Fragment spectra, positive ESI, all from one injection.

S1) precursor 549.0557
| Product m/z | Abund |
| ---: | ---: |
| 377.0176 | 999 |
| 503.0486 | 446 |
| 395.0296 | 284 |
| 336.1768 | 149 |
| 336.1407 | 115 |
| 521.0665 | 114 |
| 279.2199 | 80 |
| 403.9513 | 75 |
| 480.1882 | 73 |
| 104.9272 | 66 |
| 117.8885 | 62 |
Unknown. RT 258 s.

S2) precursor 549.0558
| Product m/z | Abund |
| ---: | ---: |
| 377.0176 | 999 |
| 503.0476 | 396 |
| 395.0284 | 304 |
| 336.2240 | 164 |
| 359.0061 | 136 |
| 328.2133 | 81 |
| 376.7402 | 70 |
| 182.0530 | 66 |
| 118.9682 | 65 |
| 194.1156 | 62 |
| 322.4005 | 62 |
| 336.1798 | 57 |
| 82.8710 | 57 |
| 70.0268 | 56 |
Unassigned. RT 258 s.

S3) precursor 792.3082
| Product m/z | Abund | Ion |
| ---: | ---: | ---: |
| 207.0652 | 999 | C11H11O4+ |
| 209.0808 | 122 | C11H13O4+ |
| 210.0889 | 109 | C11H14O4+• |
| 206.0574 | 63 |  |
| 205.0490 | 58 | C11H9O4+ |
| 175.0393 | 52 | C10H7O3+ |
| 191.0706 | 41 | C11H11O3+ |
| 369.1180 | 40 | C17H21O9+ |
| 177.0542 | 33 |  |
| 351.1069 | 30 |  |
| 176.0467 | 29 |  |
| 341.1019 | 28 |  |
| 359.1120 | 27 |  |
| 331.1175 | 24 |  |
| 367.1040 | 21 |  |
| 181.0860 | 21 |  |
| 385.1262 | 20 |  |
| 149.0599 | 20 |  |
| 137.0596 | 19 |  |
| 336.1698 | 15 |  |
| 745.7545 | 10 |  |
| 119.0499 | 10 |  |
| 167.0704 | 10 |  |
| 224.0675 | 10 |  |
Ion C38H50NO17+, likely [M+NH4]+ of C38H46O17; structure open. RT 259 s.

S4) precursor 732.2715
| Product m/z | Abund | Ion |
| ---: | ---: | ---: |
| 127.0391 | 999 | C6H7O3+ |
| 109.0286 | 601 | C6H5O2+ |
| 357.0810 | 383 | C15H17O10+ |
| 231.0498 | 355 | C9H11O7+ |
| 375.0920 | 352 | C15H19O11+ |
| 145.0496 | 276 | C6H9O4+ |
| 85.0290 | 235 | C4H5O2+ |
| 151.0756 | 228 | C9H11O2+ |
| 245.0807 | 213 | C14H13O4+ |
| 213.0398 | 205 | C9H9O6+ |
| 259.0966 | 203 | C15H15O4+ |
| 193.0860 | 155 | C11H13O3+ |
| 263.0919 | 148 | C14H15O5+ |
| 97.0287 | 147 | C5H5O2+ |
| 137.0600 | 135 | C8H9O2+ |
| 179.0700 | 129 | C10H11O3+ |
| 147.0291 | 114 | C5H7O5+ |
| 339.0705 | 111 | C15H15O9+ |
| 81.0340 | 108 | C5H5O+ |
| 105.0187 | 105 | C3H5O4+ |
| 99.0443 | 99 | C5H7O2+ |
| 333.0822 | 97 | C13H17O10+ |
| 303.0699 | 96 | C12H15O9+ |
| 273.0610 | 93 | C11H13O8+ |
| 141.0183 | 90 | C6H5O4+ |
| 277.1064 | 89 | C15H17O5+ |
| 69.0342 | 86 | C4H5O+ |
| 235.0966 | 82 | C13H15O4+ |
| 217.0857 | 75 | C13H13O3+ |
| 159.0294 | 68 | C6H7O5+ |
| 287.0551 | 63 | C15H11O6+ |
| 195.0291 | 60 | C9H7O5+ |
| 315.0720 | 59 | C13H15O9+ |
| 511.1474 | 58 | C23H27O13+ |
| 475.1237 | 57 |  |
| 111.0446 | 54 | C6H7O2+ |
Ion C32H46NO18+, likely [M+NH4]+ of C32H42O18; structure open. RT 262 s.

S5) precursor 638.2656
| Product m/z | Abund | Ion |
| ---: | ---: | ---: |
| 127.0391 | 999 | C6H7O3+ |
| 109.0287 | 506 | C6H5O2+ |
| 375.0922 | 467 | C15H19O11+ |
| 85.0289 | 359 | C4H5O2+ |
| 231.0486 | 314 |  |
| 245.0808 | 292 | C14H13O4+ |
| 145.0497 | 282 | C6H9O4+ |
| 357.0829 | 282 | C15H17O10+ |
| 213.0394 | 158 | C9H9O6+ |
| 105.0185 | 152 | C3H5O4+ |
| 97.0288 | 145 | C5H5O2+ |
| 147.0290 | 142 | C5H7O5+ |
| 263.0903 | 130 | C14H15O5+ |
| 81.0340 | 124 | C5H5O+ |
| 339.0707 | 120 | C15H15O9+ |
| 179.0703 | 117 | C10H11O3+ |
| 141.0183 | 107 | C6H5O4+ |
| 137.0601 | 106 | C8H9O2+ |
| 111.0447 | 101 | C6H7O2+ |
| 129.0186 | 95 | C5H5O4+ |
| 69.0341 | 90 | C4H5O+ |
| 143.1066 | 82 | C8H15O2+ |
| 159.0289 | 81 | C6H7O5+ |
| 273.0597 | 78 | C11H13O8+ |
| 303.0726 | 76 | C12H15O9+ |
| 221.0802 | 72 | C12H13O4+ |
| 599.8918 | 68 |  |
| 531.7330 | 65 |  |
| 511.1442 | 61 |  |
| 165.0547 | 61 | C9H9O3+ |
| 177.0536 | 59 |  |
| 217.7852 | 53 |  |
Ion C27H44NO16+, likely [M+NH4]+ of C27H40O16; structure open. RT 265 s.

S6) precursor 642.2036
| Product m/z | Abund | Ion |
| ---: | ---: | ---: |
| 123.0442 | 999 | C7H7O2+ |
| 127.0390 | 338 | C6H7O3+ |
| 295.0812 | 333 | C14H15O7+ |
| 313.0915 | 271 | C14H17O8+ |
| 169.0496 | 271 | C8H9O4+ |
| 145.0496 | 228 | C6H9O4+ |
| 85.0288 | 80 | C4H5O2+ |
| 97.0289 | 75 | C5H5O2+ |
| 109.0288 | 63 | C6H5O2+ |
| 277.0695 | 58 | C14H13O6+ |
| 231.0653 | 44 | C13H11O4+ |
| 69.0342 | 36 |  |
| 99.0444 | 34 |  |
| 259.0595 | 30 |  |
| 403.1042 | 27 |  |
| 241.0696 | 26 |  |
| 642.2012 | 23 | C28H36NO16+ precursor |
| 81.0342 | 20 |  |
| 421.1080 | 18 |  |
| 211.0611 | 16 |  |
| 249.0746 | 14 |  |
| 427.1054 | 13 |  |
| 543.0875 | 13 |  |
| 349.0602 | 13 |  |
| 193.0501 | 12 |  |
| 165.0546 | 12 |  |
| 297.1828 | 12 |  |
| 637.8817 | 12 |  |
| 453.1969 | 12 |  |
| 370.3516 | 11 |  |
Ion C28H36NO16+, likely [M+NH4]+ of C28H32O16; structure open. RT 271 s.

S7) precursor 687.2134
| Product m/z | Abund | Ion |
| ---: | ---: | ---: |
| 207.0651 | 999 | C11H11O4+ |
| 175.0388 | 158 | C10H7O3+ |
| 139.0396 | 101 | C7H7O3+ |
| 351.1072 | 57 | C17H19O8+ |
| 157.0496 | 52 | C7H9O4+ |
| 83.0498 | 40 |  |
| 127.0396 | 38 |  |
| 121.0285 | 34 |  |
| 414.2925 | 29 |  |
| 543.0637 | 28 |  |
| 96.8906 | 26 |  |
| 113.0356 | 23 |  |
| 74.9373 | 22 |  |
Ion formula probably C30H39O18+. RT 272 s.

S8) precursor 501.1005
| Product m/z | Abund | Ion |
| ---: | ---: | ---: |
| 339.0480 | 999 | C16H12NaO7+ |
| 501.1001 | 724 | C22H22NaO12+ precursor |
| 339.0867 | 160 | C19H15O6+ |
| 185.0426 | 76 | C6H10NaO5+ |
| 336.2096 | 58 |  |
| 336.1765 | 47 |  |
| 345.2859 | 46 |  |
| 393.3115 | 43 |  |
| 218.1801 | 39 |  |
| 184.1091 | 37 |  |
| 169.0970 | 35 |  |
The ion is C22H22NaO12+. RT 276 s.
Possible structures for C22H22O12 [M+Na]+ (probability): 0.23 Nepitrin, COc1c(OC2OC(CO)C(O)C(O)C2O)cc2oc(-c3ccc(O)c(O)c3)cc(=O)c2c1O; 0.04 COc1c(OC2OC(CO)C(O)C(O)C2O)cc2occ(-c3ccc(O)c(O)c3)c(=O)c2c1O; 0.73 something else

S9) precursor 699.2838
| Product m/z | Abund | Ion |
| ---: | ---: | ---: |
| 537.2307 | 999 | C25H38NaO11+ |
| 699.2827 | 574 | C31H48NaO16+ precursor |
| 475.2271 | 101 |  |
| 347.0954 | 28 |  |
| 393.1868 | 21 |  |
| 260.9338 | 20 |  |
| 391.2972 | 16 |  |
| 376.6990 | 16 |  |
| 124.9503 | 15 |  |
| 309.0329 | 15 |  |
| 200.1111 | 15 |  |
| 115.0900 | 15 |  |
| 135.0188 | 14 |  |
| 76.0914 | 14 |  |
| 145.8504 | 13 |  |
| 87.0764 | 13 |  |
Ion C31H48NaO16+, likely [M+Na]+ of C31H48O16; structure open. RT 279 s.

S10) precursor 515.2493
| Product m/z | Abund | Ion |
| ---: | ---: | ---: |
| 191.1430 | 999 | C13H19O+ |
| 133.1012 | 660 | C10H13+ |
| 137.0962 | 287 | C9H13O+ |
| 127.0392 | 136 | C6H7O3+ |
| 145.0496 | 130 | C6H9O4+ |
| 103.0395 | 87 | C4H7O3+ |
| 163.0603 | 73 | C6H11O5+ |
| 107.0857 | 69 | C8H11+ |
| 173.1324 | 64 | C13H17+ |
| 149.1328 | 63 | C11H17+ |
| 85.0289 | 61 | C4H5O2+ |
| 209.1541 | 37 |  |
| 97.0288 | 31 |  |
| 177.0546 | 29 |  |
| 103.0333 | 26 |  |
The ion is C25H39O11+. RT 279 s.

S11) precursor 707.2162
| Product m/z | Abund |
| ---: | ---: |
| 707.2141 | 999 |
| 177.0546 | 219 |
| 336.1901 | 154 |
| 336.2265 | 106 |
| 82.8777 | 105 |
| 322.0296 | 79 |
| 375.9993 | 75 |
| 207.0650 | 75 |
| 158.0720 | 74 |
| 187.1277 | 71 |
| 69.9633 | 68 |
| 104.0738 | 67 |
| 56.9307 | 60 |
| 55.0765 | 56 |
No annotation. RT 279 s.

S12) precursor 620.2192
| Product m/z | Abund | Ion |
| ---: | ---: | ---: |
| 177.0547 | 999 | C10H9O3+ |
| 339.1072 | 362 | C16H19O8+ |
| 127.0390 | 323 | C6H7O3+ |
| 109.0287 | 206 | C6H5O2+ |
| 99.0448 | 68 | C5H7O2+ |
| 321.0953 | 58 |  |
| 97.0287 | 54 | C5H5O2+ |
| 299.0875 | 54 |  |
| 590.5052 | 50 |  |
| 81.0339 | 50 | C5H5O+ |
| 103.1376 | 49 |  |
| 332.9026 | 45 |  |
| 231.7393 | 44 |  |
Ion C26H38NO16+, likely [M+NH4]+ of C26H34O16; structure open. RT 295 s.

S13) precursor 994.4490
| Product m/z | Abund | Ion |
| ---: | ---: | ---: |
| 211.1693 | 999 | C13H23O2+ |
| 193.1585 | 377 | C13H21O+ |
| 135.1171 | 269 | C10H15+ |
| 127.0393 | 263 | C6H7O3+ |
| 175.1485 | 174 | C13H19+ |
| 415.1244 | 172 | C18H23O11+ |
| 271.0822 | 138 | C12H15O7+ |
| 145.0499 | 134 | C6H9O4+ |
| 336.2668 | 133 | C21H36O3+• |
| 433.1319 | 111 | C28H19NO4+• |
| 253.0700 | 100 | C12H13O6+ |
| 109.1018 | 93 | C8H13+ |
| 97.0288 | 92 | C5H5O2+ |
| 336.2318 | 89 | C23H30NO+ |
| 119.0862 | 88 | C9H11+ |
| 109.0290 | 78 | C6H5O2+ |
| 289.0916 | 72 | C12H17O8+ |
| 207.0648 | 65 | C11H11O4+ |
| 736.6532 | 62 |  |
| 407.0835 | 59 | C15H19O13+ |
| 522.3746 | 59 |  |
| 302.9935 | 59 |  |
| 185.1879 | 53 |  |
| 103.0881 | 51 |  |
| 97.0213 | 49 |  |
Ion C45H72NO23+, likely [M+NH4]+ of C45H68O23; structure open. RT 296 s.

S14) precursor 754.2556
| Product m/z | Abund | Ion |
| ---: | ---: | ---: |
| 109.0286 | 999 | C6H5O2+ |
| 515.1547 | 437 | C26H27O11+ |
| 243.0478 | 341 |  |
| 127.0391 | 309 | C6H7O3+ |
| 187.0601 | 295 | C8H11O5+ |
| 272.1035 | 161 | C16H16O4+• |
| 137.0597 | 160 | C8H9O2+ |
| 381.1331 | 146 | C22H21O6+ |
| 97.0287 | 142 | C5H5O2+ |
| 353.1021 | 129 | C20H17O6+ |
| 108.0448 | 123 |  |
| 81.0342 | 108 | C5H5O+ |
| 85.0289 | 106 | C4H5O2+ |
| 151.0386 | 93 | C8H7O3+ |
| 145.0499 | 88 | C6H9O4+ |
| 69.0341 | 83 | C4H5O+ |
| 380.1260 | 80 |  |
| 204.0867 | 69 | C8H14NO5+ |
| 169.0491 | 55 | C8H9O4+ |
| 325.1068 | 54 | C19H17O5+ |
| 205.0713 | 54 | C8H13O6+ |
| 273.1132 | 54 | C16H17O4+ |
| 245.0809 | 49 | C14H13O4+ |
| 739.2649 | 43 |  |
| 73.0290 | 42 | C3H5O2+ |
| 719.2154 | 42 | C34H39O17+ |
| 99.0445 | 41 | C5H7O2+ |
| 706.2236 | 35 |  |
| 496.4387 | 35 |  |
| 338.2145 | 33 |  |
| 398.7233 | 32 |  |
| 189.8192 | 31 |  |
Ion C34H44NO18+, likely [M+NH4]+ of C34H40O18; structure open. Class: Lignan glycosides. RT 298 s.

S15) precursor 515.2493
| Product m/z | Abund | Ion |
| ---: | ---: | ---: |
| 191.1429 | 999 | C13H19O+ |
| 133.1012 | 639 | C10H13+ |
| 137.0961 | 249 | C9H13O+ |
| 145.0495 | 152 | C6H9O4+ |
| 127.0389 | 147 |  |
| 163.0602 | 99 |  |
| 103.0394 | 85 |  |
| 85.0289 | 76 | C4H5O2+ |
| 149.1324 | 75 | C11H17+ |
| 107.0858 | 73 | C8H11+ |
| 173.1322 | 45 | C13H17+ |
| 209.1536 | 43 | C13H21O2+ |
| 135.0806 | 28 | C9H11O+ |
| 163.1478 | 23 | C12H19+ |
| 205.0707 | 21 |  |
| 187.0601 | 20 |  |
| 107.0494 | 20 | C7H7O+ |
| 69.0341 | 19 |  |
| 121.1012 | 19 | C9H13+ |
| 97.0287 | 18 | C5H5O2+ |
| 147.1170 | 17 | C11H15+ |
| 109.0286 | 15 | C6H5O2+ |
| 271.0800 | 15 |  |
| 109.1015 | 13 | C8H13+ |
| 289.0918 | 13 |  |
| 307.1018 | 12 |  |
| 83.0497 | 11 |  |
| 99.0442 | 11 |  |
| 121.0652 | 10 | C8H9O+ |
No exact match. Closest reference: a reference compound, CC1=C(C=CC(C)OC2OC(CO)C(O)C(O)C2OC2OCC(O)(CO)C2O)C(C)(C)CC(=O)C1 ([M+H]+ 503.2487), shifted by +12.0000 (+C). 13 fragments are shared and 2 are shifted. So [M+H]+ of C25H38O11. The scaffold is a hypothesis. RT 303 s.

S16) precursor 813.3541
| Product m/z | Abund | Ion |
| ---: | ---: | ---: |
| 191.1430 | 999 | C13H19O+ |
| 133.1012 | 674 | C10H13+ |
| 127.0391 | 517 | C6H7O3+ |
| 137.0961 | 291 | C9H13O+ |
| 145.0495 | 230 | C6H9O4+ |
| 271.0811 | 193 | C12H15O7+ |
| 109.0287 | 150 | C6H5O2+ |
| 187.0601 | 122 | C8H11O5+ |
| 415.1236 | 106 | C18H23O11+ |
| 85.0290 | 105 | C4H5O2+ |
| 209.1536 | 96 | C13H21O2+ |
| 103.0393 | 95 | C4H7O3+ |
| 289.0915 | 74 | C12H17O8+ |
| 149.1325 | 71 | C11H17+ |
| 253.0708 | 70 | C12H13O6+ |
| 433.1336 | 70 | C18H25O12+ |
| 107.0857 | 59 | C8H11+ |
| 245.0804 | 55 | C14H13O4+ |
| 97.0288 | 53 | C5H5O2+ |
| 397.1135 | 52 | C18H21O10+ |
| 173.1324 | 47 | C13H17+ |
| 163.0603 | 46 | C6H11O5+ |
| 135.0803 | 42 | C9H11O+ |
| 235.0595 | 42 | C12H11O5+ |
| 263.0916 | 32 |  |
| 99.0444 | 31 |  |
| 205.0708 | 31 |  |
| 169.0495 | 29 |  |
| 163.1478 | 29 |  |
| 327.1972 | 29 |  |
| 229.0705 | 25 |  |
| 137.0603 | 25 |  |
| 307.1020 | 24 |  |
| 83.0497 | 24 |  |
| 69.0342 | 23 |  |
| 81.0339 | 21 |  |
The ion is C39H57O18+. This ion alone may not settle the call. RT 303 s.

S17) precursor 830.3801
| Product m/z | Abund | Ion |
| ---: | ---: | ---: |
| 191.1429 | 999 | C13H19O+ |
| 133.1012 | 527 | C10H13+ |
| 127.0391 | 414 | C6H7O3+ |
| 137.0961 | 208 | C9H13O+ |
| 145.0495 | 188 | C6H9O4+ |
| 271.0812 | 183 | C12H15O7+ |
| 209.1534 | 156 | C13H21O2+ |
| 415.1230 | 121 | C18H23O11+ |
| 187.0599 | 107 | C8H11O5+ |
| 433.1343 | 100 | C18H25O12+ |
| 289.0916 | 96 | C12H17O8+ |
| 109.0288 | 92 | C6H5O2+ |
| 253.0705 | 75 | C12H13O6+ |
| 397.1122 | 72 | C18H21O10+ |
| 85.0289 | 64 | C4H5O2+ |
| 451.1447 | 62 | C18H27O13+ |
| 149.1323 | 55 | C11H17+ |
| 103.0394 | 51 | C4H7O3+ |
| 245.0805 | 49 | C14H13O4+ |
| 163.0600 | 45 | C6H11O5+ |
| 107.0858 | 41 | C8H11+ |
| 173.1325 | 41 | C13H17+ |
| 345.2057 | 33 |  |
| 205.0702 | 32 |  |
| 307.1025 | 30 |  |
| 97.0287 | 29 |  |
| 327.1963 | 29 |  |
| 263.0911 | 29 |  |
| 135.0803 | 28 |  |
| 229.0702 | 24 |  |
| 99.0445 | 22 |  |
| 121.1011 | 22 |  |
| 235.0594 | 20 |  |
| 137.0595 | 18 |  |
| 605.2548 | 18 |  |
| 379.1015 | 18 |  |
Ion C39H60NO18+, likely [M+NH4]+ of C39H56O18; structure open. RT 304 s.

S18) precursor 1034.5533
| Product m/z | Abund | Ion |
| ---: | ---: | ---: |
| 435.3255 | 999 | C30H43O2+ |
| 453.3365 | 283 | C30H45O3+ |
| 85.0291 | 199 | C4H5O2+ |
| 145.0493 | 158 | C6H9O4+ |
| 417.3157 | 92 | C30H41O+ |
| 127.0392 | 89 | C6H7O3+ |
| 95.0863 | 74 | C7H11+ |
| 229.1945 | 65 | C17H25+ |
| 221.1539 | 54 | C14H21O2+ |
| 161.1330 | 52 | C12H17+ |
| 207.0658 | 50 | C11H11O4+ |
| 170.8366 | 50 |  |
| 200.8079 | 50 |  |
| 476.0512 | 50 |  |
| 201.1639 | 48 | C15H21+ |
| 936.1860 | 47 |  |
| 247.1698 | 46 | C16H23O2+ |
| 159.0786 | 43 |  |
| 147.1167 | 42 | C11H15+ |
| 163.0609 | 42 | C6H11O5+ |
| 689.6666 | 41 |  |
| 90.8745 | 40 |  |
Ion C50H84NO21+, likely [M+NH4]+ of C50H80O21; structure open. RT 305 s.

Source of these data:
Source: Canistrum seidelianum
Acquired on: Orbitrap Fusion
Study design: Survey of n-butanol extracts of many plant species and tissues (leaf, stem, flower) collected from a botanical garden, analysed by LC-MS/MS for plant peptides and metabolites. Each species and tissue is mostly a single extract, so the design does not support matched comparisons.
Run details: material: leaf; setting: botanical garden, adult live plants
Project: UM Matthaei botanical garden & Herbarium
